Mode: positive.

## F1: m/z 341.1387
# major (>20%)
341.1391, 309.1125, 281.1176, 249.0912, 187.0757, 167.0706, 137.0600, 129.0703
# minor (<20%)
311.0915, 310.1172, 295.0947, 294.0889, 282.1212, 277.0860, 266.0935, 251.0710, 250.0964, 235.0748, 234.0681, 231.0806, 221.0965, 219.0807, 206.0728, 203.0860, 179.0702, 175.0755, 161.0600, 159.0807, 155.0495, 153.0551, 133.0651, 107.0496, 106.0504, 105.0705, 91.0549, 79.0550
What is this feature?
The ion is C20H21O5+. tR 721 s.
Fragment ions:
  79.0550: C6H7+
  91.0549: C7H7+
  105.0705: C8H9+
  107.0496: C7H7O+
  129.0703: C10H9+
  133.0651: C9H9O+
  137.0600: C8H9O2+
  153.0551: C8H9O3+
  155.0495: C11H7O+
  159.0807: C11H11O+
  161.0600: C10H9O2+
  167.0706: C9H11O3+
  175.0755: C11H11O2+
  179.0702: C10H11O3+
  187.0757: C12H11O2+
  203.0860: C16H11+
  206.0728: C15H10O+•
  219.0807: C16H11O+
  221.0965: C16H13O+
  231.0806: C17H11O+
  234.0681: C16H10O2+•
  249.0912: C17H13O2+ (C3H8O3 lost)
  251.0710: C16H11O3+ (C4H10O2 lost)
  281.1176: C18H17O3+ (C2H4O2 lost)
  294.0889: C18H14O4+•
  309.1125: C19H17O4+ (CH4O lost)
  341.1391: C20H21O5+ precursor

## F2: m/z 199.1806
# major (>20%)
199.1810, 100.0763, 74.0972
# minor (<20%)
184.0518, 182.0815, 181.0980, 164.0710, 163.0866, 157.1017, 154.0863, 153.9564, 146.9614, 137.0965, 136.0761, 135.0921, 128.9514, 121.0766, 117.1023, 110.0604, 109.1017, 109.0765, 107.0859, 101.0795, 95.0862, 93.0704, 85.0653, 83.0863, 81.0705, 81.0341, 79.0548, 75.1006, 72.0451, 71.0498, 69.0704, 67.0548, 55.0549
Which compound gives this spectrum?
Ion C11H23N2O+, likely [M+H]+ of C11H22N2O; structure open. Likely class: Organic carbonic acids and derivatives. tR 722 s.
Fragment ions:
  72.0451: C3H6NO+
  74.0972: C4H12N+
  81.0705: C6H9+
  83.0863: C6H11+
  95.0862: C7H11+
  100.0763: C5H10NO+ (C6H13N lost)
  199.1810: C11H23N2O+ precursor
Possible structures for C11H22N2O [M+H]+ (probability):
  3-cyclohexyl-1,1-diethylurea, CCN(CC)C(=O)NC1CCCCC1, p=16%
  3-(cyclopentylmethyl)-1,1-diethylurea, CCN(CC)C(=O)NCC1CCCC1, p=5%
  not listed, p=79%

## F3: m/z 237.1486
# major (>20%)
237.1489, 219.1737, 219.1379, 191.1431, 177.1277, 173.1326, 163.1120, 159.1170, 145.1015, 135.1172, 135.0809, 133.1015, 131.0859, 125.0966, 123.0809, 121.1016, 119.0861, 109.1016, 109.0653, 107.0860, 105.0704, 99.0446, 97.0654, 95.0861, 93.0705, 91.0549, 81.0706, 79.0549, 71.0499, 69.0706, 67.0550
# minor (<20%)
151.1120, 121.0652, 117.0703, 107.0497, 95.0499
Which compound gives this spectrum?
The ion is C14H21O3+. tR 723 s.
Fragment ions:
  67.0550: C5H7+
  69.0706: C5H9+
  71.0499: C4H7O+
  79.0549: C6H7+
  81.0706: C6H9+
  91.0549: C7H7+
  93.0705: C7H9+
  95.0499: C6H7O+
  95.0861: C7H11+
  97.0654: C6H9O+
  99.0446: C5H7O2+
  105.0704: C8H9+
  107.0497: C7H7O+
  107.0860: C8H11+
  109.0653: C7H9O+
  109.1016: C8H13+
  117.0703: C9H9+
  119.0861: C9H11+
  121.0652: C8H9O+
  121.1016: C9H13+
  123.0809: C8H11O+
  125.0966: C8H13O+
  131.0859: C10H11+
  133.1015: C10H13+
  135.0809: C9H11O+
  135.1172: C10H15+
  145.1015: C11H13+ (C3H8O3 lost)
  151.1120: C10H15O+ (C4H6O2 lost)
  159.1170: C12H15+ (C2H6O3 lost)
  163.1120: C11H15O+ (C3H6O2 lost)
  173.1326: C13H17+ (CH2O2 + H2O lost)
  177.1277: C12H17O+ (C2H4O2 lost)
  191.1431: C13H19O+ (CH2O2 lost)
  219.1379: C14H19O2+ (H2O lost)
  237.1489: C14H21O3+ precursor

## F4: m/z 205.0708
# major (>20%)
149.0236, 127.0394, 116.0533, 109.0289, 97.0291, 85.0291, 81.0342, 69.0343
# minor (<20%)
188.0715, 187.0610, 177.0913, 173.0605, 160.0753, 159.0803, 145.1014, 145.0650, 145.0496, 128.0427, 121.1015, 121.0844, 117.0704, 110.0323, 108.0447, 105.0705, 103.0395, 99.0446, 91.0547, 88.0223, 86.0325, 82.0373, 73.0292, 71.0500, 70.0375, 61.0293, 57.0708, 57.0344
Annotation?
The ion is C8H13O6+. tR 723 s.
Fragment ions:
  57.0344: C3H5O+
  57.0708: C4H9+
  61.0293: C2H5O2+
  69.0343: C4H5O+
  71.0500: C4H7O+
  73.0292: C3H5O2+
  81.0342: C5H5O+
  85.0291: C4H5O2+
  91.0547: C7H7+
  97.0291: C5H5O2+
  99.0446: C5H7O2+
  103.0395: C4H7O3+
  109.0289: C6H5O2+ (C2H8O4 lost)
  127.0394: C6H7O3+ (C2H6O3 lost)
  145.0496: C6H9O4+ (C2H4O2 lost)
  187.0610: C8H11O5+ (H2O lost)

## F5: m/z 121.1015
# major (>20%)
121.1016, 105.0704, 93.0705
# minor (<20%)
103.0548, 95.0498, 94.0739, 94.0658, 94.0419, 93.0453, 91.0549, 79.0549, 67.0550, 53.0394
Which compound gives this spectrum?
The ion is C9H13+. tR 724 s.
Fragment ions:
  79.0549: C6H7+ (C3H6 lost)
  91.0549: C7H7+ (C2H6 lost)
  93.0705: C7H9+ (C2H4 lost)
  105.0704: C8H9+ (CH4 lost)
  121.1016: C9H13+ precursor

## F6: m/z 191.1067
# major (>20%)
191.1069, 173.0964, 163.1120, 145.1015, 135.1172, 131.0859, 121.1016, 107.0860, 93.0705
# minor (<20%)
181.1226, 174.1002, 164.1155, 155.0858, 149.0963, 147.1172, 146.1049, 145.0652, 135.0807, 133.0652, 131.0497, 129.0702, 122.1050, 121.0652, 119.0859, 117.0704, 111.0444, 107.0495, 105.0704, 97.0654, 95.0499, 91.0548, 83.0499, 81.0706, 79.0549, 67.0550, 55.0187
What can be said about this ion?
The ion is C12H15O2+. Possibly formed in the source. tR 726 s.
Fragment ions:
  55.0187: C3H3O+
  67.0550: C5H7+
  79.0549: C6H7+
  81.0706: C6H9+
  83.0499: C5H7O+
  91.0548: C7H7+
  93.0705: C7H9+ (C5H6O2 lost)
  95.0499: C6H7O+ (C6H8O lost)
  97.0654: C6H9O+ (C6H6O lost)
  105.0704: C8H9+ (C4H6O2 lost)
  107.0495: C7H7O+ (C5H8O lost)
  107.0860: C8H11+ (C4H4O2 lost)
  111.0444: C6H7O2+ (C6H8 lost)
  117.0704: C9H9+ (C3H6O2 lost)
  119.0859: C9H11+ (C3H4O2 lost)
  121.0652: C8H9O+ (C4H6O lost)
  121.1016: C9H13+ (C3H2O2 lost)
  129.0702: C10H9+ (C2H6O2 lost)
  131.0497: C9H7O+ (C3H8O lost)
  131.0859: C10H11+ (C2H4O2 lost)
  133.0652: C9H9O+ (C3H6O lost)
  135.0807: C9H11O+ (C3H4O lost)
  135.1172: C10H15+ (C2O2 lost)
  145.0652: C10H9O+ (C2H6O lost)
  145.1015: C11H13+ (CH2O2 lost)
  147.1172: C11H15+ (CO2 lost)
  149.0963: C10H13O+ (C2H2O lost)
  155.0858: C12H11+ (2 H2O lost)
  163.1120: C11H15O+ (CO lost)
  173.0964: C12H13O+ (H2O lost)
  191.1069: C12H15O2+ precursor

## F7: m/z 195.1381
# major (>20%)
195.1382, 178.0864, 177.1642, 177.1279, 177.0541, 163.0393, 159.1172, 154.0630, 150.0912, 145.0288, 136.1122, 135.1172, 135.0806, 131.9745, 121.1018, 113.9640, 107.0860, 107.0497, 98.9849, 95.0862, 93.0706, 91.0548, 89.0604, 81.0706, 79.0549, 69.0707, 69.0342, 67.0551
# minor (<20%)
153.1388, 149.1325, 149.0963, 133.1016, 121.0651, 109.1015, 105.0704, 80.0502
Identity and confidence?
The ion is C12H19O2+. tR 731 s.
Fragment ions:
  67.0551: C5H7+
  69.0342: C4H5O+
  69.0707: C5H9+
  79.0549: C6H7+
  81.0706: C6H9+
  91.0548: C7H7+
  93.0706: C7H9+
  95.0862: C7H11+
  105.0704: C8H9+ (C4H10O2 lost)
  107.0497: C7H7O+ (C5H12O lost)
  107.0860: C8H11+ (C4H8O2 lost)
  109.1015: C8H13+ (C4H6O2 lost)
  121.0651: C8H9O+ (C4H10O lost)
  121.1018: C9H13+ (C3H6O2 lost)
  133.1016: C10H13+ (C2H6O2 lost)
  135.0806: C9H11O+ (C3H8O lost)
  135.1172: C10H15+ (C2H4O2 lost)
  149.0963: C10H13O+ (C2H6O lost)
  149.1325: C11H17+ (CH2O2 lost)
  159.1172: C12H15+ (2 H2O lost)
  177.1279: C12H17O+ (H2O lost)
  195.1382: C12H19O2+ precursor

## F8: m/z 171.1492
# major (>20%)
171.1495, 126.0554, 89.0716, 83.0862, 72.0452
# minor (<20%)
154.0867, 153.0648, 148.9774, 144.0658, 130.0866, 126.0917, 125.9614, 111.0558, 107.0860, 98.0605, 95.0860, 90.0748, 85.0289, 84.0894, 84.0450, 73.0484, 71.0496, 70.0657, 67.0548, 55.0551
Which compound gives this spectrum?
Ion C9H19N2O+, likely [M+H]+ of C9H18N2O; structure open. tR 732 s.
Fragment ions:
  55.0551: C4H7+
  72.0452: C3H6NO+ (C6H13N lost)
  83.0862: C6H11+ (C3H8N2O lost)
  89.0716: C3H9N2O+ (C6H10 lost)
  98.0605: C5H8NO+ (C4H11N lost)
  171.1495: C9H19N2O+ precursor
Possible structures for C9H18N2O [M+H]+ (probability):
  3-Cyclohexyl-1,1-dimethylurea, CN(C)C(=O)NC1CCCCC1, p=20%
  not listed, p=80%

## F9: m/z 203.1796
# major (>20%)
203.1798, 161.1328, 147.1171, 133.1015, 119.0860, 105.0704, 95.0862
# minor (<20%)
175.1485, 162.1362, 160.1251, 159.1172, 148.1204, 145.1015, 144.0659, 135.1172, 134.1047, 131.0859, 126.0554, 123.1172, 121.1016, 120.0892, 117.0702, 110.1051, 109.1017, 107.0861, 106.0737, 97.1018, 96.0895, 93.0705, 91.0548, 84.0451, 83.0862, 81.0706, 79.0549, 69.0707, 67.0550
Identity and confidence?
The ion is C15H23+. tR 734 s.
Fragment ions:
  67.0550: C5H7+
  69.0707: C5H9+
  79.0549: C6H7+
  81.0706: C6H9+
  83.0862: C6H11+
  91.0548: C7H7+
  93.0705: C7H9+
  95.0862: C7H11+
  105.0704: C8H9+ (C7H14 lost)
  107.0861: C8H11+ (C7H12 lost)
  109.1017: C8H13+ (C7H10 lost)
  119.0860: C9H11+ (C6H12 lost)
  121.1016: C9H13+ (C6H10 lost)
  123.1172: C9H15+ (C6H8 lost)
  131.0859: C10H11+ (C5H12 lost)
  133.1015: C10H13+ (C5H10 lost)
  135.1172: C10H15+ (C5H8 lost)
  145.1015: C11H13+ (C4H10 lost)
  147.1171: C11H15+ (C4H8 lost)
  159.1172: C12H15+ (C3H8 lost)
  160.1251: C12H16+•
  161.1328: C12H17+ (C3H6 lost)
  175.1485: C13H19+ (C2H4 lost)
  203.1798: C15H23+ precursor

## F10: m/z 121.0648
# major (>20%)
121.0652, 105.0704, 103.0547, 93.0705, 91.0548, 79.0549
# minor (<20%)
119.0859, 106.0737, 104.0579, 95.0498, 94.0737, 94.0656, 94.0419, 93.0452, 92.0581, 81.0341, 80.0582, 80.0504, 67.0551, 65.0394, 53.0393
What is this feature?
The ion is C8H9O+. Possibly formed in the source. tR 734 s.
Fragment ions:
  53.0393: C4H5+ (C4H4O lost)
  67.0551: C5H7+ (C3H2O lost)
  79.0549: C6H7+ (C2H2O lost)
  91.0548: C7H7+ (CH2O lost)
  93.0705: C7H9+ (CO lost)
  95.0498: C6H7O+ (C2H2 lost)
  103.0547: C8H7+ (H2O lost)
  121.0652: C8H9O+ precursor

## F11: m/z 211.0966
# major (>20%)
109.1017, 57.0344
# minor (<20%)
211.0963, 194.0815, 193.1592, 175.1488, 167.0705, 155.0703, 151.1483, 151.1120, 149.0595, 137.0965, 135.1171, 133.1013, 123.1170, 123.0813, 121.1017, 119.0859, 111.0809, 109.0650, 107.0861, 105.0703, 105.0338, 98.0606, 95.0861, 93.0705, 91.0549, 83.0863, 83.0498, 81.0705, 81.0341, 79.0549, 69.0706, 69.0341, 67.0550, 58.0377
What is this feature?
The ion is C11H15O4+. tR 735 s.
Fragment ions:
  57.0344: C3H5O+
  67.0550: C5H7+
  69.0706: C5H9+
  81.0341: C5H5O+
  81.0705: C6H9+
  83.0498: C5H7O+
  83.0863: C6H11+
  91.0549: C7H7+
  93.0705: C7H9+
  95.0861: C7H11+
  107.0861: C8H11+
  109.1017: C8H13+
  119.0859: C9H11+ (C2H4O4 lost)
  123.0813: C8H11O+ (C3H4O3 lost)
  123.1170: C9H15+ (C2O4 lost)
  133.1013: C10H13+ (CH2O4 lost)
  137.0965: C9H13O+ (C2H2O3 lost)
  167.0705: C9H11O3+ (C2H4O lost)
  211.0963: C11H15O4+ precursor

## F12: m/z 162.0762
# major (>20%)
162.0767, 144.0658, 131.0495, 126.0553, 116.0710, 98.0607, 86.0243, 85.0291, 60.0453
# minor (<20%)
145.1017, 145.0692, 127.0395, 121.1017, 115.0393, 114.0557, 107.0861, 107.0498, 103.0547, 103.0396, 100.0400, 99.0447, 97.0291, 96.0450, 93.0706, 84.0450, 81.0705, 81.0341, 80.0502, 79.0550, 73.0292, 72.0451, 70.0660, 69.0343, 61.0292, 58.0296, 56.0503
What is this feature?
The ion is C6H12NO4+. tR 744 s.
Fragment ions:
  56.0503: C3H6N+
  58.0296: C2H4NO+
  60.0453: C2H6NO+
  61.0292: C2H5O2+
  69.0343: C4H5O+ (C2H7NO3 lost)
  70.0660: C4H8N+ (C2H4O4 lost)
  72.0451: C3H6NO+ (C3H6O3 lost)
  80.0502: C5H6N+ (CH6O4 lost)
  81.0341: C5H5O+ (CH7NO3 lost)
  84.0450: C4H6NO+ (C2H6O3 lost)
  85.0291: C4H5O2+ (C2H7NO2 lost)
  86.0243: C3H4NO2+ (C3H8O2 lost)
  97.0291: C5H5O2+ (CH7NO2 lost)
  98.0607: C5H8NO+ (CH2O2 + H2O lost)
  99.0447: C5H7O2+ (CH5NO2 lost)
  103.0396: C4H7O3+ (C2H5NO lost)
  116.0710: C5H10NO2+ (CH2O2 lost)
  126.0553: C6H8NO2+ (2 H2O lost)
  127.0395: C6H7O3+ (H2O + NH3 lost)
  144.0658: C6H10NO3+ (H2O lost)
  162.0767: C6H12NO4+ precursor

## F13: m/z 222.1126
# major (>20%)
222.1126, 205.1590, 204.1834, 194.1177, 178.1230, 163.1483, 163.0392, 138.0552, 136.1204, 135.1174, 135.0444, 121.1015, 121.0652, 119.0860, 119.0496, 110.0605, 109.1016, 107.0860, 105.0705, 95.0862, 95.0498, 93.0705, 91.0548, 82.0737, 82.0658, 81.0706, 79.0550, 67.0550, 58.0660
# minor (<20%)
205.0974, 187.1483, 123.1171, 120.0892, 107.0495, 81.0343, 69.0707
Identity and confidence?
The ion is C12H16NO3+. tR 745 s.
Fragment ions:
  58.0660: C3H8N+
  67.0550: C5H7+
  69.0707: C5H9+
  79.0550: C6H7+
  81.0343: C5H5O+
  81.0706: C6H9+
  82.0658: C5H8N+
  91.0548: C7H7+
  93.0705: C7H9+
  95.0498: C6H7O+
  95.0862: C7H11+
  105.0705: C8H9+
  107.0495: C7H7O+
  107.0860: C8H11+
  109.1016: C8H13+
  110.0605: C6H8NO+
  119.0496: C8H7O+
  119.0860: C9H11+
  121.0652: C8H9O+
  121.1015: C9H13+
  123.1171: C9H15+ (C3HNO3 lost)
  135.0444: C8H7O2+ (C4H9NO lost)
  135.1174: C10H15+ (C2HNO3 lost)
  138.0552: C7H8NO2+ (C5H8O lost)
  163.0392: C9H7O3+ (C3H9N lost)
  178.1230: C11H16NO+ (CO2 lost)
  194.1177: C11H16NO2+ (CO lost)
  222.1126: C12H16NO3+ precursor

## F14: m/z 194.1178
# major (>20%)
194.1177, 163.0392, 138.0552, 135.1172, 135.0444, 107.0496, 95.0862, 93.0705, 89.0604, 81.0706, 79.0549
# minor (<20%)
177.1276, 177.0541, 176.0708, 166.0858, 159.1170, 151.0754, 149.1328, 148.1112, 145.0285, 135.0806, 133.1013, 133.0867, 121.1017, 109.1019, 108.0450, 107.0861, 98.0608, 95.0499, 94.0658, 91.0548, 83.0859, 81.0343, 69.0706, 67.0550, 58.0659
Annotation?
The ion is C11H16NO2+. tR 746 s.
Fragment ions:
  58.0659: C3H8N+
  67.0550: C5H7+
  69.0706: C5H9+
  79.0549: C6H7+
  81.0343: C5H5O+
  81.0706: C6H9+
  83.0859: C6H11+
  91.0548: C7H7+
  93.0705: C7H9+
  94.0658: C6H8N+
  95.0499: C6H7O+ (C5H9NO lost)
  95.0862: C7H11+ (C4H5NO2 lost)
  98.0608: C5H8NO+ (C6H8O lost)
  107.0496: C7H7O+ (C4H9NO lost)
  107.0861: C8H11+ (C3H5NO2 lost)
  108.0450: C6H6NO+ (C5H10O lost)
  109.1019: C8H13+ (C3H3NO2 lost)
  121.1017: C9H13+ (C2H3NO2 lost)
  133.1013: C10H13+ (CH3NO2 lost)
  135.0444: C8H7O2+ (C3H9N lost)
  135.0806: C9H11O+ (C2H5NO lost)
  135.1172: C10H15+ (CHNO2 lost)
  138.0552: C7H8NO2+ (C4H8 lost)
  151.0754: C9H11O2+ (C2H5N lost)
  194.1177: C11H16NO2+ precursor
Possible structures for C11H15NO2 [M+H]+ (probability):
  Butyl 4-aminobenzoate, CCCCOC(=O)c1ccc(N)cc1, p=12%
  not listed, p=88%

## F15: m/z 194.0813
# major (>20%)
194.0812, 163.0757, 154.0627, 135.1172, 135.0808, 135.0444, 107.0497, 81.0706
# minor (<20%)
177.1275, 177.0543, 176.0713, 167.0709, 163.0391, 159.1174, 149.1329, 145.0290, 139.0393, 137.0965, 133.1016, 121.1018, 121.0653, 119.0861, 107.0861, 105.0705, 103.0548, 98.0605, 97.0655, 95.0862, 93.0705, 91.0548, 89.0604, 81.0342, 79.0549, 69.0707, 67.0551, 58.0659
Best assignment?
The ion is C10H12NO3+. tR 750 s.
Fragment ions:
  58.0659: C3H8N+
  67.0551: C5H7+
  69.0707: C5H9+
  79.0549: C6H7+
  81.0342: C5H5O+
  81.0706: C6H9+
  89.0604: C4H9O2+
  91.0548: C7H7+
  93.0705: C7H9+
  95.0862: C7H11+ (C3HNO3 lost)
  97.0655: C6H9O+ (C4H3NO2 lost)
  98.0605: C5H8NO+ (C5H4O2 lost)
  103.0548: C8H7+ (C2H5NO3 lost)
  105.0705: C8H9+ (C2H3NO3 lost)
  107.0497: C7H7O+ (C3H5NO2 lost)
  107.0861: C8H11+ (C2HNO3 lost)
  119.0861: C9H11+ (CHNO3 lost)
  121.0653: C8H9O+ (C2H3NO2 lost)
  135.0444: C8H7O2+ (C2H5NO lost)
  135.0808: C9H11O+ (CHNO2 lost)
  139.0393: C7H7O3+ (C3H5N lost)
  145.0290: C9H5O2+ (CH7NO lost)
  154.0627: C8H10O3+•
  163.0391: C9H7O3+ (CH5N lost)
  167.0709: C9H11O3+ (HCN lost)
  176.0713: C10H10NO2+ (H2O lost)
  194.0812: C10H12NO3+ precursor

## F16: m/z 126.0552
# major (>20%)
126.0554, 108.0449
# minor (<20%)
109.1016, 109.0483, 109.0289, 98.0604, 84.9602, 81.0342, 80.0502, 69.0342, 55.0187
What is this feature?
The ion is C6H8NO2+. tR 751 s.
Fragment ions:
  69.0342: C4H5O+ (C2H3NO lost)
  80.0502: C5H6N+ (CH2O2 lost)
  81.0342: C5H5O+ (CH3NO lost)
  108.0449: C6H6NO+ (H2O lost)
  109.0289: C6H5O2+ (NH3 lost)
  126.0554: C6H8NO2+ precursor

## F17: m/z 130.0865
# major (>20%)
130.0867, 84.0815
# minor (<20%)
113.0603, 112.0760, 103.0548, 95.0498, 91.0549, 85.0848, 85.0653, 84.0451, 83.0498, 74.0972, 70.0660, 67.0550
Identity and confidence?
Ion C6H12NO2+, likely [M+H]+ of C6H11NO2; structure open. tR 751 s.
Fragment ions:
  84.0815: C5H10N+ (CH2O2 lost)
  95.0498: C6H7O+ (H2O + NH3 lost)
  130.0867: C6H12NO2+ precursor

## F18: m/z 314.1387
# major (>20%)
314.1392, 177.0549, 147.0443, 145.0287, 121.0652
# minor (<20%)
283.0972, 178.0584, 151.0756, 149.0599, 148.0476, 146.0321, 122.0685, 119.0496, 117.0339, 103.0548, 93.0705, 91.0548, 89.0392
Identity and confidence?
Level 2: feruloyltyramine | C18H19NO4 | [M+H]+ | COc1cc(C=CC(=O)NCCc2ccc(O)cc2)ccc1O. tR 751 s.
Fragment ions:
  89.0392: C7H5+
  91.0548: C7H7+ benzyl/tropylium
  93.0705: C7H9+
  103.0548: C8H7+
  117.0339: C8H5O+
  121.0652: C8H9O+ (piece *CCc1ccc(O)cc1)
  145.0287: C9H5O2+
  149.0599: C9H9O2+ (piece *C=Cc1ccc(O)c(OC)c1)
  177.0549: C10H9O3+ feruloyl acylium
  314.1392: C18H20NO4+ precursor

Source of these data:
Source: Cyrtopodium glutiniferum
Mass spectrometer: Q Exactive Plus
Preparation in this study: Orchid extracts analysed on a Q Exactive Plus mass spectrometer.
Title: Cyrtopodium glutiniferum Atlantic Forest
